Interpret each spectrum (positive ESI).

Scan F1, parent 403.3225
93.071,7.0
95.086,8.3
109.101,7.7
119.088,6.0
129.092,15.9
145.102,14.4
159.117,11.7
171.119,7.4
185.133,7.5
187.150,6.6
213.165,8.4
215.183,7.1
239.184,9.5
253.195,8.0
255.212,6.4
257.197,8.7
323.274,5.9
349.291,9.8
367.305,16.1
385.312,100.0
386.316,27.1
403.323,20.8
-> Main product ions: 385.312 C26H41O2+, 367.305 C26H39O+. The ion is C26H43O3+. Class: Steroids and steroid derivatives. tR 229 s.

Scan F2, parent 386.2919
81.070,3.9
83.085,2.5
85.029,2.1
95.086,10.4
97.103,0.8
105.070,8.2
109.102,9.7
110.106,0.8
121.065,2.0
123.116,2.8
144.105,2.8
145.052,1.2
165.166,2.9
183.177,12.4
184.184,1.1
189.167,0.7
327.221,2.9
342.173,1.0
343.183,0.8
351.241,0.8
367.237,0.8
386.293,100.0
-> The ion is C21H40NO5+. tR 239 s.

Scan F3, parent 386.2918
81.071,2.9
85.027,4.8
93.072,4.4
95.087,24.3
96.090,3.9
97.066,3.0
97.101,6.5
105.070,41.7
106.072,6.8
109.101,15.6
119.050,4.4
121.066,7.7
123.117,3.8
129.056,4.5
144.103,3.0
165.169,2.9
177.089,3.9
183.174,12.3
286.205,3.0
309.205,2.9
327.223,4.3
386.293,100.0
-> Assigned ions: 105.070 C8H9+, 95.087 C7H11+. The ion is C21H40NO5+. tR 240 s.

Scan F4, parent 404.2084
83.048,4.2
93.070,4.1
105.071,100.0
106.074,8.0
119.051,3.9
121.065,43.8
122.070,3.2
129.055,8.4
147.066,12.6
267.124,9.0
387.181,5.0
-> Assigned ions: 121.065 C8H9O+, 105.071 C8H9+. C22H30NO6+; most likely C22H26O6 as [M+NH4]+. No structure assigned. tR 242 s.
Ranked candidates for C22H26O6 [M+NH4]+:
  Cc1ccc(C2OC3COC(c4ccc(C)cc4)OC3C(C(O)CO)O2)cc1: 0.47
  Cc1ccc(C2OCC(C(O)C(O)C3COC(c4ccc(C)cc4)O3)O2)cc1: 0.09
  Cc1ccccc1C1OC2COC(c3ccccc3C)OC2C(C(O)CO)O1: 0.04
  Cc1ccc(C2OCC(C3OC(c4ccc(C)cc4)OC3C(O)CO)O2)cc1: 0.03
  not listed: 0.37

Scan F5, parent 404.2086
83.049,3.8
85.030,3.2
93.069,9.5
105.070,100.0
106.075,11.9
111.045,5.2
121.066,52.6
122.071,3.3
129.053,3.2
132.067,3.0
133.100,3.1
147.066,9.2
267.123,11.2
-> Main product ions: 267.123 C14H19O5+, 147.066 C6H11O4+, 121.066 C8H9O+, 111.045 C6H7O2+, 105.070 C8H9+, 93.069 C7H9+. C22H30NO6+; most likely C22H26O6 as [M+NH4]+. No structure assigned. tR 243 s.
Ranked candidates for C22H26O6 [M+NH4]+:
  Cc1ccc(C2OC3COC(c4ccc(C)cc4)OC3C(C(O)CO)O2)cc1: 0.47
  Cc1ccc(C2OCC(C(O)C(O)C3COC(c4ccc(C)cc4)O3)O2)cc1: 0.09
  Cc1ccccc1C1OC2COC(c3ccccc3C)OC2C(C(O)CO)O1: 0.04
  Cc1ccc(C2OCC(C3OC(c4ccc(C)cc4)OC3C(O)CO)O2)cc1: 0.03
  not listed: 0.37

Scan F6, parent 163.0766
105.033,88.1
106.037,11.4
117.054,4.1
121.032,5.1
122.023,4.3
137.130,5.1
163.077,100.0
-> C10H11O2+; most likely C10H10O2 as [M+H]+. No structure assigned. tR 248 s.
Ranked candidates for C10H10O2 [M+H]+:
  Allyl benzoate, C=CCOC(=O)c1ccccc1: 0.16
  Benzoylacetone, CC(=O)CC(=O)c1ccccc1: 0.12
  [6-(2-methoxyethenyl)cyclohexa-2,4-dien-1-ylidene]methanone, COC=CC1C=CC=CC1=C=O: 0.11
  not listed: 0.61

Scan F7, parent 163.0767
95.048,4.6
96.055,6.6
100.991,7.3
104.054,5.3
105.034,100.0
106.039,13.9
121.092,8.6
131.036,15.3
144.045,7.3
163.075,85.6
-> C10H11O2+; most likely C10H10O2 as [M+H]+. No structure assigned. tR 253 s.
Ranked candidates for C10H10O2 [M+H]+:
  Benzoylacetone, CC(=O)CC(=O)c1ccccc1: 0.42
  Allyl benzoate, C=CCOC(=O)c1ccccc1: 0.19
  1-(7-methoxycyclohepta-1,3,4,6-tetraen-1-yl)ethanone, COC1=CC=C=CC=C1C(C)=O: 0.06
  not listed: 0.33

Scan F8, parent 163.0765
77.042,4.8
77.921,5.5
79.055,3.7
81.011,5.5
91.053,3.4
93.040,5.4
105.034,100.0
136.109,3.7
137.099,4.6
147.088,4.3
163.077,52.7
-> The ion is C10H11O2+. May be an in-source fragment. tR 257 s.

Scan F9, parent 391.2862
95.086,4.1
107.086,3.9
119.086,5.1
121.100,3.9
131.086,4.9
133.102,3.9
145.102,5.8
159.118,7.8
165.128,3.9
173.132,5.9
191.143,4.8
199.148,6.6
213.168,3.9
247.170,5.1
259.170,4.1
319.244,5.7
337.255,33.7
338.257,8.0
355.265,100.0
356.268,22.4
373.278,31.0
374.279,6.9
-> Main product ions: 373.278 C24H37O3+, 355.265 C24H35O2+, 337.255 C24H33O+, 159.118 C12H15+. The ion is C24H39O4+. Class: Steroids and steroid derivatives. tR 257 s.

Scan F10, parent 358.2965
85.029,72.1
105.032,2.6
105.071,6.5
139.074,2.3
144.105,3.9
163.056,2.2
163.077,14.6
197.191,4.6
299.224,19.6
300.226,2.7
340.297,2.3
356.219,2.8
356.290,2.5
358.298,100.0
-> Fragment formulas: 299.224 C17H31O4+, 163.077 C10H11O2+, 85.029 C4H5O2+. The ion is C20H40NO4+. Class: Fatty Acyls. tR 260 s.

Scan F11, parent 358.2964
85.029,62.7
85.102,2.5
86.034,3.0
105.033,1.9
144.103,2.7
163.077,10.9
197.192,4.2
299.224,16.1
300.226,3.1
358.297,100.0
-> Peaks explained: 299.224 C17H31O4+, 85.029 C4H5O2+. CAR 13:0, C20H39NO4, [M+H]+; acylcarnitine by its class-specific fragments. tR 261 s.

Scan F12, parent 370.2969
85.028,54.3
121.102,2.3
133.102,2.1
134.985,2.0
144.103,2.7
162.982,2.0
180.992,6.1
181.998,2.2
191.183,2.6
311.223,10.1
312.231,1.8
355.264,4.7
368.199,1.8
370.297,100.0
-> Fragment formulas: 311.223 C18H31O4+, 85.028 C4H5O2+. acylcarnitine; CAR 14:1; C21H39NO4; [M+H]+. tR 265 s.

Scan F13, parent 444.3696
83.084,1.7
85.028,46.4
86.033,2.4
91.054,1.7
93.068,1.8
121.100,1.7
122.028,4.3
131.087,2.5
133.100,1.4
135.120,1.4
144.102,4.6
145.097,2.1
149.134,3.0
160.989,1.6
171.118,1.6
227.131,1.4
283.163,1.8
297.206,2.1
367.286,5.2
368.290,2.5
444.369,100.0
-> Fragments are those of a acylcarnitine. Mass fits CAR 18:0;O, C25H49NO5, as [M+H]+. tR 271 s.

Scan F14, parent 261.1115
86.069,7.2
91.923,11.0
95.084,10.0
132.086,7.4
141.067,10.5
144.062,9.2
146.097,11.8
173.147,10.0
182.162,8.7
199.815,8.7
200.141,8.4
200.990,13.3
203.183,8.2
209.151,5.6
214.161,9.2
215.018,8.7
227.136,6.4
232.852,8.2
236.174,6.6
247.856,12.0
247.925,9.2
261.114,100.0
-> No confident match or formula. tR 290 s.

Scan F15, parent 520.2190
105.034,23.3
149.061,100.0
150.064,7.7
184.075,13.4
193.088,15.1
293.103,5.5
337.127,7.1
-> C26H34NO10+; most likely C26H30O10 as [M+NH4]+. No structure assigned. Class: Benzene and substituted derivatives. tR 290 s.
Ranked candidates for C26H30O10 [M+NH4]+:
  O=C(CCC(=O)OCCOCCOC(=O)c1ccccc1)OCCOCCOC(=O)c1ccccc1 (in silico): 0.23
  not listed: 0.77

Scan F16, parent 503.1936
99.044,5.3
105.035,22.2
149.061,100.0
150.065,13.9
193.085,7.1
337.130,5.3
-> Main product ions: 337.130 C17H21O7+, 149.061 C9H9O2+, 105.035 C7H5O+, 99.044 C5H7O2+. C26H31O10+; most likely C26H30O10 as [M+H]+. No structure assigned. Class: Benzene and substituted derivatives. tR 290 s.
Ranked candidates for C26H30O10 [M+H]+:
  O=C(CCC(=O)OCCOCCOC(=O)c1ccccc1)OCCOCCOC(=O)c1ccccc1 (in silico): 0.22
  not listed: 0.78

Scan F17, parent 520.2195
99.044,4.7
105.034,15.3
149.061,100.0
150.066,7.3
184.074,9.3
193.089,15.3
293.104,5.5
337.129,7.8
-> Assigned ions: 149.061 C9H9O2+, 105.034 C7H5O+. C26H34NO10+; most likely C26H30O10 as [M+NH4]+. No structure assigned. Class: Benzene and substituted derivatives. tR 291 s.
Ranked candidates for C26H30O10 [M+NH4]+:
  O=C(CCC(=O)OCCOCCOC(=O)c1ccccc1)OCCOCCOC(=O)c1ccccc1 (in silico): 0.23
  not listed: 0.77

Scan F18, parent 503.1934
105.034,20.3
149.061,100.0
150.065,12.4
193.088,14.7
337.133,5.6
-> C26H31O10+; most likely C26H30O10 as [M+H]+. No structure assigned. Class: Benzene and substituted derivatives. tR 291 s.
Ranked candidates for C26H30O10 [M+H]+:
  O=C(CCC(=O)OCCOCCOC(=O)c1ccccc1)OCCOCCOC(=O)c1ccccc1 (in silico): 0.22
  not listed: 0.78

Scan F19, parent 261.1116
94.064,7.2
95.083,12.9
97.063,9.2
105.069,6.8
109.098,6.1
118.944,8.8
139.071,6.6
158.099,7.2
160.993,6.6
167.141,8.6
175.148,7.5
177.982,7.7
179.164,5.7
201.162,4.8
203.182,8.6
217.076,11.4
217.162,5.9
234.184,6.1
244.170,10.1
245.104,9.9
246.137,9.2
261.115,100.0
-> Not annotated. tR 291 s.

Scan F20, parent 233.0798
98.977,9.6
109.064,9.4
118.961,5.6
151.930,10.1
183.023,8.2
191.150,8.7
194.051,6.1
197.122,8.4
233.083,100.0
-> No annotation. tR 291 s.

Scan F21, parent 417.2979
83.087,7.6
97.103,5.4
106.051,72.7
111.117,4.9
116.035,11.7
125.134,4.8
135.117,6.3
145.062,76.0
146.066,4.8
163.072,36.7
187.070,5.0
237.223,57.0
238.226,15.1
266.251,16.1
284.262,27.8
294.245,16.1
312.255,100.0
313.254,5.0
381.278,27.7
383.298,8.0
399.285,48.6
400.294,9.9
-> Main product ions: 312.255 C18H34NO3+, 237.223 C16H29O+, 145.062 C5H9N2O3+, 106.051 C3H8NO3+. C21H41N2O6+; most likely C21H40N2O6 as [M+H]+. No structure assigned. Class: Carboxylic acids and derivatives. tR 296 s.
Ranked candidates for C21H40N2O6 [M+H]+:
  CCCCCCCCCCCCCC(O)CC(=O)NCC(=O)NC(CO)C(=O)O (in silico): 0.15
  CC(C)CCCCCCCCCCC(O)CC(=O)NCC(=O)NC(CO)C(=O)O (in silico): 0.06
  not listed: 0.79

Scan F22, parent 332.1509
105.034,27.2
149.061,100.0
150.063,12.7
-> Best structure, with high confidence: Diethylene glycol dibenzoate, O=C(OCCOCCOC(=O)c1ccccc1)c1ccccc1 (C18H18O5, [M+NH4]+). Class: Benzene and substituted derivatives. tR 296 s.
Ranked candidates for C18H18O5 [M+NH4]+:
  Diethylene glycol dibenzoate, O=C(OCCOCCOC(=O)c1ccccc1)c1ccccc1: 0.97
  not listed: 0.03

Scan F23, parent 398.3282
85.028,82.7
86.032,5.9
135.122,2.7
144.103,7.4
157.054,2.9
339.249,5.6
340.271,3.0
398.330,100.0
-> The ion is C23H44NO4+. Class: Fatty Acyls. tR 296 s.

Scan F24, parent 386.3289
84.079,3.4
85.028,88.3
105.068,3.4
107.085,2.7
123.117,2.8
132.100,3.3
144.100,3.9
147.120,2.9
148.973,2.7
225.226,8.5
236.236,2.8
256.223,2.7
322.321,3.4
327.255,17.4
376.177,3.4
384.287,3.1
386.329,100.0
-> The ion is C22H44NO4+. Class: Fatty Acyls. tR 297 s.

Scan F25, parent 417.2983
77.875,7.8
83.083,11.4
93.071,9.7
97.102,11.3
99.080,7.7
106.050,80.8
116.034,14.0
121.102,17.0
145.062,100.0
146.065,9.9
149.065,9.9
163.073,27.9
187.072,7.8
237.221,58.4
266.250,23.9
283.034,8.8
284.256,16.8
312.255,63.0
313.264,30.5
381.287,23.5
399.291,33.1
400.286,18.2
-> Fragments: 145.062 C5H9N2O3+, 106.050 C3H8NO3+. C21H41N2O6+; most likely C21H40N2O6 as [M+H]+. No structure assigned. Class: Carboxylic acids and derivatives. tR 297 s.
Ranked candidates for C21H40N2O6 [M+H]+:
  CCCCCCCCCCCCCC(O)CC(=O)NCC(=O)NC(CO)C(=O)O (in silico): 0.15
  CC(C)CCCCCCCCCCC(O)CC(=O)NCC(=O)NC(CO)C(=O)O (in silico): 0.06
  not listed: 0.79

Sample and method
Sample origin: Homo sapiens
Acquired on: maXis
Study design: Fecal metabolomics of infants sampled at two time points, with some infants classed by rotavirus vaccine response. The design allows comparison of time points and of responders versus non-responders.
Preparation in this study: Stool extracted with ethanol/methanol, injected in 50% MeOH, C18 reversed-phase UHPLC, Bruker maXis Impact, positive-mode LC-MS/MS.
This injection: recent antibiotic use: <1 week; extract: ethanol extraction; clinical group: rotavirus vaccine non-responder; material: stool
Title: CMI - UVA Fecal Metabolomics 10.11.2018
MassIVE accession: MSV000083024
